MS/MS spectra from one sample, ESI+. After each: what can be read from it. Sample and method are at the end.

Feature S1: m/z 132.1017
41.0385 4 C3H5+ (loss of C3H9NO2)
43.0543 4 C3H7+ (loss of C3H7NO2)
44.0494 12 C2H6N+ (loss of C4H8O2)
56.0494 4
57.0334 12
58.0287 4
69.0697 6 C5H9+ (loss of CH5NO2)
84.0445 3
86.0602 5
86.0963 100 C5H12N+ (loss of CH2O2)
Result: C6H13NO2, [M+H]+: Leucine or an isomer (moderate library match). CC(C)CC(N)C(=O)O The spectrum does not separate it from Norleucine (CCCCC(N)C(=O)O). Class: Organic acids and derivatives > Carboxylic acids and derivatives. tR 774 s. Energy setting: 50.

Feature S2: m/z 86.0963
41.0385 20 C3H5+ (loss of C2H7N)
42.0337 3 C2H4N+ (loss of C3H8)
43.0541 20 C3H7+ (loss of C2H5N)
44.0494 67 C2H6N+ (loss of C3H6)
56.0494 1
57.0572 4
58.0651 3 C3H8N+ (loss of C2H4)
69.0331 1
69.0698 22 C5H9+ (loss of NH3)
86.0963 100 precursor
Result: The ion is C5H12N+. May be an in-source fragment. Confidence 1.00. tR 774 s. Energy setting: 50.

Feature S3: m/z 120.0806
42.0337 2
56.0494 10 C3H6N+ (loss of C5H4)
74.0599 10
77.0381 3 C6H5+ (loss of C2H5N)
91.0543 5 C7H7+ (loss of CH3N)
93.0698 9 C7H9+ (loss of HCN)
95.0493 2
102.0545 2
103.0541 49 C8H7+ (loss of NH3)
120.0807 100 precursor
Result: The ion is C8H10N+. May be an in-source fragment. Confidence 1.00. tR 774 s. Energy setting: 50.

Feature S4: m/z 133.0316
44.9793 30 CHS+ (loss of C4H8O2)
53.0385 8 C4H5+ (loss of CH4O2S)
57.0335 15 C3H5O+ (loss of C2H4OS)
58.9950 8 C2H3S+ (loss of C3H6O2)
61.0105 100 C2H5S+ (loss of C3H4O2)
77.0058 6 C2H5OS+ (loss of C3H4O)
85.0285 7 C4H5O2+ (loss of CH4S)
87.0261 99 C4H7S+ (loss of CH2O2)
87.0994 25
133.0314 32 precursor
Result: The ion is C5H9O2S+. Confidence 1.00. tR 774 s. Energy setting: 50.

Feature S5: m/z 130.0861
41.0385 4 C3H5+ (loss of C3H7NO2)
56.0496 10 C3H6N+ (loss of C3H6O2)
60.0558 5
70.0651 6 C4H8N+ (loss of C2H4O2)
84.0442 100 C4H6NO+ (loss of C2H6O)
84.0806 97 C5H10N+ (loss of CH2O2)
130.0861 23 precursor
Result: The ion is C6H12NO2+. Class: Carboxylic acids and derivatives. May be an in-source fragment. Confidence 1.00. tR 774 s. Energy setting: 50.

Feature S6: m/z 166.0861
79.0539 2 C6H7+ (loss of C3H5NO2)
91.0538 1 C7H7+ (loss of C2H5NO2)
93.0697 4 C7H9+ (loss of C2H3NO2)
103.0541 13 C8H7+ (loss of CH5NO2)
107.0490 3 C7H7O+ (loss of C2H5NO)
120.0806 100 C8H10N+ (loss of CH2O2)
131.0489 2 C9H7O+ (loss of H2O + NH3)
Result: [M+H]+, C9H11NO2, OC(=O)C(N)Cc1ccccc1, Phenylalanine [level 2]. Belongs to Organic acids and derivatives / Carboxylic acids and derivatives. tR 775 s. Energy setting: 50.

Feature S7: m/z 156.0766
81.0447 2 C4H5N2+ (loss of C2H5NO2)
82.0525 5
83.0602 15 C4H7N2+ (loss of C2H3NO2)
93.0445 10 C5H5N2+ (loss of CH5NO2)
95.0602 9 C5H7N2+ (loss of CH3NO2)
110.0711 100 C5H8N3+ histidine immonium
156.0766 6 precursor
Result: Level 2: histidine | C6H9N3O2 | [M+H]+ | NC(Cc1cnc[nH]1)C(=O)O. (Organic acids and derivatives / Carboxylic acids and derivatives). tR 775 s. Energy setting: 50.

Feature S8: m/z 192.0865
56.0495 42 C3H6N+
57.0335 44 C3H5O+
70.9112 24
88.0391 34 C3H6NO2+
95.9798 24
98.0824 23
146.0812 100 C6H12NO3+ (loss of CH2O2)
Result: Ion C7H14NO5+, likely [M+H]+ of C7H13NO5; structure open. Class: Carboxylic acids and derivatives. Confidence 0.93. tR 775 s. Energy setting: 50.
Chance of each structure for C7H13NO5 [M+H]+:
- CC1(C(=O)O)NC(CO)(CO)CO1 (34%)
- other (66%)

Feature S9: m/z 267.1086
83.0602 23 C4H7N2+
84.0805 28 C5H10N+
95.0604 82 C5H7N2+
110.0713 100 C5H8N3+
204.1391 15
Result: Best ion formula, uncertain: C11H15N4O4+. Class: Carboxylic acids and derivatives. Confidence 0.71. tR 775 s. Energy setting: 50.
Chance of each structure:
- gamma-Glu-His, NC(CCC(=O)NC(Cc1cnc[nH]1)C(=O)O)C(=O)O as [M+H-H2O]+ (5%)
- O=C1CCC(C(=O)NC(Cc2cnc[nH]2)C(=O)O)N1 as [M+H]+ (5%)
- other (90%)

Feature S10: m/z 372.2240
50.0170 11
53.0420 7
70.0651 100 C4H8N+
84.0807 30 C5H10N+
127.0867 35 C6H11N2O+
129.1022 10 C6H13N2O+
130.0864 9 C6H12NO2+
155.0816 25 C7H11N2O2+
312.0500 10
372.2226 8 precursor
Result: Ion C16H30N5O5+, likely [M+H]+ of C16H29N5O5; structure open. Class: Polypeptides. Confidence 0.95. tR 775 s. Energy setting: 50.
Chance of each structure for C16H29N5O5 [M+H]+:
- CC(N)C(=O)NCC(=O)N1CCCC1C(=O)NC(CCCCN)C(=O)O (in silico) (23%)
- other (77%)

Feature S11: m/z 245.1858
69.0699 8 C5H9+
70.0650 100 C4H8N+
71.0683 34
83.0603 10 C4H7N2+
84.0806 54 C5H10N+
85.0841 33
86.0963 98 C5H12N+
109.0759 8 C6H9N2+
181.0604 6
199.0722 7
Result: Ion C12H25N2O3+, likely [M+H]+ of C12H24N2O3; structure open. Class: Carboxylic acids and derivatives. Confidence 0.93. tR 776 s. Energy setting: 50.

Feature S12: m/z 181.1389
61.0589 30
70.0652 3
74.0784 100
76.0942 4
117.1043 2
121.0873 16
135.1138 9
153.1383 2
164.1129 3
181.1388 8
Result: Unassigned. tR 776 s. Energy setting: 50.

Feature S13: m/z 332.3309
58.0650 38 C3H8N+
84.0807 15 C5H10N+
91.0541 100 C7H7+
129.1024 13
224.1689 3
240.2696 20
269.0329 3
303.0533 3
332.3308 34 precursor
Result: [M]+ of C23H42N: Benzyl-dimethyl-tetradecylammonium, CCCCCCCCCCCCCC[N+](C)(C)Cc1ccccc1, or an isomer much like it. Class: Benzene and substituted derivatives. Confidence 0.97. tR 776 s. Energy setting: 50.
Chance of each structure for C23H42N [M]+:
- Benzyl-dimethyl-tetradecylammonium, CCCCCCCCCCCCCC[N+](C)(C)Cc1ccccc1 (97%)
- other (3%)

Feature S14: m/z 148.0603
56.0498 13 C3H6N+ (loss of C2H4O4)
57.0335 11 C3H5O+ (loss of C2H5NO3)
84.0442 100 C4H6NO+ (loss of CH2O2 + H2O)
102.0547 24 C4H8NO2+ (loss of CH2O2)
130.0497 14 C5H8NO3+ (loss of H2O)
Result: The ion is C5H10NO4+. Class: Carboxylic acids and derivatives. Confidence 1.00. tR 776 s. Energy setting: 50.

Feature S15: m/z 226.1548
70.0650 100 C4H8N+
84.0806 26 C5H10N+
125.0711 53 C6H9N2O+
129.1024 30 C6H13N2O+ (loss of C5H7NO)
154.0738 8
209.1287 68 C11H17N2O2+ (loss of NH3)
226.1535 19 precursor
Result: Ion C11H20N3O2+, likely [M+H]+ of C11H19N3O2; structure open. Class: Carboxylic acids and derivatives. Confidence 0.81. tR 776 s. Energy setting: 50.
Chance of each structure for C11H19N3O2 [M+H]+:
- NCCCCC1NC(=O)C2CCCN2C1=O (30%)
- other (70%)

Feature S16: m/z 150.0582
56.0494 100 C3H6N+ (loss of C2H6O2S)
61.0106 72 C2H5S+ (loss of C3H7NO2)
74.0238 6 C2H4NO2+ (loss of C3H8S)
74.0601 6 C3H8NO+ (loss of C2H4OS)
87.0263 11 C4H7S+ (loss of CH5NO2)
102.0551 15 C4H8NO2+ (loss of CH4S)
104.0525 38 C4H10NS+ (loss of CH2O2)
133.0314 19 C5H9O2S+ (loss of NH3)
Result: Methionine, C5H11NO2S, [M+H]+, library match (level 2). SMILES CSCCC(N)C(=O)O. Belongs to Carboxylic acids and derivatives. tR 777 s. Energy setting: 50.

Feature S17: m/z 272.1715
60.0557 8
70.0650 100 C4H8N+
98.0599 5 C5H8NO+
112.0871 8 C5H10N3+
116.0701 14 C5H10NO2+
158.0928 4
175.1189 13 C6H15N4O2+ (loss of C5H7NO)
213.1226 6 C10H17N2O3+ (loss of CH5N3)
255.1447 5 C11H19N4O3+ (loss of NH3)
272.1718 11 precursor
Result: Ion C11H22N5O3+, likely [M+H]+ of C11H21N5O3; structure open. Class: Carboxylic acids and derivatives. Confidence 0.99. tR 777 s. Energy setting: 50.
Chance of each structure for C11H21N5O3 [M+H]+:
- NC(N)=NCCCC(N)C(=O)N1CCCC1C(=O)O (40%)
- Prolylarginine, N=C(N)NCCCC(NC(=O)C1CCCN1)C(=O)O (7%)
- other (53%)

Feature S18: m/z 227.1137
58.0651 7 C3H8N+
68.0495 7 C4H6N+
70.0653 12 C4H8N+
82.0654 9 C5H8N+
83.0604 7 C4H7N2+
84.0810 13 C5H10N+
95.0607 6 C5H7N2+
110.0712 100 C5H8N3+
156.0768 42 C6H10N3O2+ (loss of C3H5NO)
181.1331 9
Result: Ion C9H15N4O3+, likely [M+H]+ of C9H14N4O3; structure open. Class: Carboxylic acids and derivatives. Confidence 1.00. tR 777 s. Energy setting: 50.
Chance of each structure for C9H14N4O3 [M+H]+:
- Alanylhistidine, CC(N)C(=O)NC(Cc1cnc[nH]1)C(=O)O (45%)
- Carnosine, NCCC(=O)NC(Cc1cnc[nH]1)C(=O)O (4%)
- other (51%)

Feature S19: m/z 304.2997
58.0651 42 C3H8N+
80.9722 5
91.0541 100 C7H7+
190.0859 4
212.2374 25 C14H30N+ (loss of C7H8)
304.2996 32 precursor
Result: The ion is C21H38N+. Class: Benzene and substituted derivatives. Confidence 1.00. tR 777 s. Energy setting: 50.

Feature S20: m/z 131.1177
46.0288 35 CH4NO+ (loss of C5H11N)
58.0290 15 C2H4NO+ (loss of C4H11N)
60.0558 18
69.0699 50 C5H9+ (loss of CH6N2O)
72.0807 58 C4H10N+ (loss of C2H5NO)
85.0842 27
86.0963 100 C5H12N+ (loss of CH3NO)
103.0541 58
114.0915 49 C6H12NO+ (loss of NH3)
131.1174 21 precursor
Result: Ion C6H15N2O+, likely [M+H]+ of C6H14N2O; structure open. Class: Carboxylic acids and derivatives. Confidence 0.96. tR 777 s. Energy setting: 50.
Chance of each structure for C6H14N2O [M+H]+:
- N-acetylputrescine, CC(=O)NCCCCN (12%)
- N-(5-aminopentyl)formamide, NCCCCCNC=O (4%)
- other (84%)

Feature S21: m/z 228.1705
55.0613 28
70.0651 100 C4H8N+
72.0807 98 C4H10N+
84.0809 96 C5H10N+
127.0867 79 C6H11N2O+
211.1439 84 C11H19N2O2+ (loss of NH3)
Result: The ion is C11H22N3O2+. Confidence 0.99. tR 777 s. Energy setting: 50.
Chance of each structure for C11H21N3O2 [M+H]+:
- CC(C)CC1NC(=O)C(CCCN)NC1=O (in silico) (7%)
- 3-(4-aminobutyl)-6-propan-2-ylpiperazine-2,5-dione, CC(C)C1NC(=O)C(CCCCN)NC1=O (in silico) (4%)
- other (89%)

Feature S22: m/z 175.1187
43.0290 1
60.0555 37
70.0650 100 C4H8N+
71.0490 2 C4H7O+
72.0807 5 C4H10N+
112.0868 2 C5H10N3+ (loss of CH5NO2)
116.0705 20 C5H10NO2+ (loss of CH5N3)
130.0974 10 C5H12N3O+ (loss of CH3NO)
158.0921 6 C6H12N3O2+ (loss of NH3)
175.1188 14 precursor
Result: Putatively Arginine (C6H14N4O2, [M+H]+): NC(=N)NCCCC(N)C(=O)O. Class: Organic acids and derivatives > Carboxylic acids and derivatives. tR 778 s. Energy setting: 50.

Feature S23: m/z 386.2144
62.9526 5
70.0650 100 C4H8N+
86.0964 6 C5H12N+
115.0870 6 C5H11N2O+
127.0864 11 C6H11N2O+
255.1464 5
312.1659 7 C13H22N5O4+ (loss of C2H6N2O)
386.2140 20 precursor
Result: Ion C15H28N7O5+, likely [M+H]+ of C15H27N7O5; structure open. Class: Polypeptides. Confidence 0.96. tR 778 s. Energy setting: 50.
Chance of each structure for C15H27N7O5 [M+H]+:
- NCC(=O)NCC(=O)N1CCCC1C(=O)NC(CCCN=C(N)N)C(=O)O (13%)
- other (87%)

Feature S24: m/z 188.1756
58.0650 72 C3H8N+
72.0445 15 C3H6NO+
72.0807 50 C4H10N+
84.0805 47 C5H10N+
112.1120 43 C7H14N+ (loss of C2H8N2O)
114.0912 100 C6H12NO+ (loss of C3H10N2)
131.1181 10 C6H15N2O+ (loss of C3H7N)
143.1182 6 C7H15N2O+ (loss of C2H7N)
171.1490 81 C9H19N2O+ (loss of NH3)
188.1756 64 precursor
Result: Neutral formula C9H21N3O ([M+H]+); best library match N8-Acetylspermidine, SMILES C(CCCN=C(C)O)NCCCN. Compound class: Organic acids and derivatives > Carboximidic acids and derivatives. tR 778 s. Energy setting: 50.

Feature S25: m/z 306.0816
73.0759 29
82.0652 46 C5H8N+
84.0444 100 C4H6NO+
85.0284 73 C4H5O2+
126.0551 67 C6H8NO2+
129.1123 33
154.0495 44 C7H8NO3+
172.0602 61 C7H10NO4+
182.0449 48 C8H8NO4+
218.0667 41
Result: Ion C11H16NO9+, likely [M+H]+ of C11H15NO9; structure open. Confidence 0.74. tR 778 s. Energy setting: 50.

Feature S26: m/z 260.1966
51.9200 4
59.9956 4
70.0650 12 C4H8N+
84.0807 100 C5H10N+
86.0968 24 C5H12N+
128.9399 4
129.1024 11 C6H13N2O+
130.0864 15 C6H12NO2+
131.1697 5
147.1123 11 C6H15N2O2+
Result: Ion C12H26N3O3+, likely [M+H]+ of C12H25N3O3; structure open. Class: Carboxylic acids and derivatives. Confidence 0.98. tR 778 s. Energy setting: 50.

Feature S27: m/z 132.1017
41.0386 3 C3H5+ (loss of C3H9NO2)
43.0542 4 C3H7+ (loss of C3H7NO2)
44.0494 15 C2H6N+ (loss of C4H8O2)
56.0496 4
57.0335 14
58.0287 6
68.0494 5
69.0698 7 C5H9+ (loss of CH5NO2)
86.0598 6
86.0963 100 C5H12N+ (loss of CH2O2)
Result: [M+H]+ of C6H13NO2. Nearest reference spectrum Leucine, CC(C)CC(N)C(=O)O; the fit is partial, so an isomer is as likely. The spectrum does not separate it from Norleucine (CCCCC(N)C(=O)O). (Organic acids and derivatives > Carboxylic acids and derivatives). tR 779 s. Energy setting: 50.

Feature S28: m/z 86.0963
41.0385 18 C3H5+ (loss of C2H7N)
42.0338 3 C2H4N+ (loss of C3H8)
43.0541 17 C3H7+ (loss of C2H5N)
44.0494 61 C2H6N+ (loss of C3H6)
56.0493 1
57.0571 5
58.0649 2
69.0334 3
69.0698 23 C5H9+ (loss of NH3)
86.0963 100 precursor
Result: The ion is C5H12N+. May be an in-source fragment. Confidence 1.00. tR 779 s. Energy setting: 50.

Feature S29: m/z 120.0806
56.0494 10 C3H6N+ (loss of C5H4)
74.0600 11
77.0385 3 C6H5+ (loss of C2H5N)
91.0541 6 C7H7+ (loss of CH3N)
93.0698 12 C7H9+ (loss of HCN)
95.0492 1
102.0550 2
103.0541 52 C8H7+ (loss of NH3)
105.0447 2
120.0807 100 precursor
Result: The ion is C8H10N+. May be an in-source fragment. Confidence 1.00. tR 779 s. Energy setting: 50.

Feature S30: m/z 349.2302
60.0552 30
70.0652 100 C4H8N+
71.0684 40
175.1194 59 C6H15N4O2+
176.1216 47
Result: The ion is C12H29N8O4+. Class: Carboxylic acids and derivatives. Confidence 1.00. tR 779 s. Energy setting: 50.

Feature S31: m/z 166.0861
79.0542 2 C6H7+ (loss of C3H5NO2)
88.9228 1
93.0700 3 C7H9+ (loss of C2H3NO2)
103.0540 15 C8H7+ (loss of CH5NO2)
107.0488 2 C7H7O+ (loss of C2H5NO)
120.0807 100 C8H10N+ (loss of CH2O2)
131.0488 2 C9H7O+ (loss of H2O + NH3)
Result: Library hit: Phenylalanine; C9H11NO2; [M+H]+; NC(Cc1ccccc1)C(=O)O. A positional isomer or stereoisomer could give the same spectrum. Compound class: Organic acids and derivatives > Carboxylic acids and derivatives. tR 780 s. Energy setting: 50.

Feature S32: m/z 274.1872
60.0556 19
70.0650 100 C4H8N+
71.0493 7 C4H7O+
72.0804 11 C4H10N+
112.0871 7 C5H10N3+
116.0707 7 C5H10NO2+
175.1191 26 C6H15N4O2+ (loss of C5H9NO)
215.1365 7
257.1616 9
274.1881 20 precursor
Result: Ion C11H24N5O3+, likely [M+H]+ of C11H23N5O3; structure open. Class: Carboxylic acids and derivatives. Confidence 0.98. tR 780 s. Energy setting: 50.
Chance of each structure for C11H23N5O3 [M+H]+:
- Arg-Val, CC(C)C(NC(=O)C(N)CCCNC(=N)N)C(=O)O (10%)
- other (90%)

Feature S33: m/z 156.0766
83.0602 15 C4H7N2+ (loss of C2H3NO2)
93.0447 6 C5H5N2+ (loss of CH5NO2)
95.0601 5 C5H7N2+ (loss of CH3NO2)
110.0712 100 C5H8N3+ (loss of CH2O2)
156.0777 6 precursor
Result: The ion is C6H10N3O2+. Class: Carboxylic acids and derivatives. May be an in-source fragment. Confidence 1.00. tR 780 s. Energy setting: 50.

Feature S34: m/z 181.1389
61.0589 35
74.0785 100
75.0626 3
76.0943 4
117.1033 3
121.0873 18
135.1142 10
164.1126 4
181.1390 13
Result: Unknown. tR 781 s. Energy setting: 50.

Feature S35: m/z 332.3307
58.0650 42 C3H8N+
84.0807 31 C5H10N+
91.0541 100 C7H7+
117.0635 5
129.1021 27
240.2675 25 C16H34N+ (loss of C7H8)
328.1684 5
332.3311 34 precursor
Result: [M]+ of C23H42N: Benzyl-dimethyl-tetradecylammonium, CCCCCCCCCCCCCC[N+](C)(C)Cc1ccccc1, or an isomer much like it. Class: Benzene and substituted derivatives. Confidence 0.97. tR 781 s. Energy setting: 50.
Chance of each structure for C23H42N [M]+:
- Benzyl-dimethyl-tetradecylammonium, CCCCCCCCCCCCCC[N+](C)(C)Cc1ccccc1 (97%)
- other (3%)

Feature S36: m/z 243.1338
70.0652 46 C4H8N+
84.0441 34 C4H6NO+
84.0807 79 C5H10N+
86.0963 47 C5H12N+
91.9392 20
98.0598 29 C5H8NO+
98.0964 100 C6H12N+
Result: The ion is C11H19N2O4+. Confidence 0.99. tR 781 s. Energy setting: 50.

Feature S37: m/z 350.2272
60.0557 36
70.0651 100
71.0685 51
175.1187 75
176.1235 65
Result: Not annotated. tR 781 s. Energy setting: 50.

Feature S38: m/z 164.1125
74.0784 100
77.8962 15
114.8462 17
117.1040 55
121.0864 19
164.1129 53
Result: No confident match or formula. tR 781 s. Energy setting: 50.

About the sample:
Organism or sample type: Escherichia coli
Mass spectrometer: Thermo Orbitrap Exploris 240
Sample metadata: strain: clinical isolate; dose: 4x MIC; material: culture supernatant; time: 2 h; treatment: 4MIC CZA - 0MIC TGC; sample source: E coli bacteria medium supernatant
Project: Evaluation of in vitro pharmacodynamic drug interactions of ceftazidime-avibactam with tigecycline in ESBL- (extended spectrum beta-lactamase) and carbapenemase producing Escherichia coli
